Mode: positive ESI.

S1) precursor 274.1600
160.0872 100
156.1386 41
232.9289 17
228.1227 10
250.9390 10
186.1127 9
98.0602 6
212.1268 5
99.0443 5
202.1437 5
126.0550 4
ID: Unassigned. RT 6.4 min.

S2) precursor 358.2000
86.0965 100 C5H12N+
116.0707 96 C5H10NO2+
156.0807 23 C11H10N+
285.1234 12
229.0976 12 C13H13N2O2+
225.1235 9 C11H17N2O3+
130.0501 7 C5H8NO3+
ID: Ion C16H28N3O6+, likely [M+H]+ of C16H27N3O6; structure open. Likely class: Carboxylic acids and derivatives. RT 6.5 min.
Possible structures for C16H27N3O6 [M+H]+ (probability): CCC(C)C(NC(=O)C(CO)NC(C)=O)C(=O)N1CCCC1C(=O)O (in silico), p=12%; not listed, p=88%

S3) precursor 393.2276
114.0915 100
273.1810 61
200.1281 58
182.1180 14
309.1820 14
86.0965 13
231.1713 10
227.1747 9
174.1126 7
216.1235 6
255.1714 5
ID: No confident match or formula. RT 6.6 min.

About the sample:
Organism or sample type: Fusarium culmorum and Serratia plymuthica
Instrument: Q-Exactive
Preparation in this study: Extracts from PDA agar plates; untargeted LC-MS/MS on a Q-Exactive.
Treatment: co-culture interaction zone
Medium: PDA agar
Title: Fusarium - Serratia Interaction
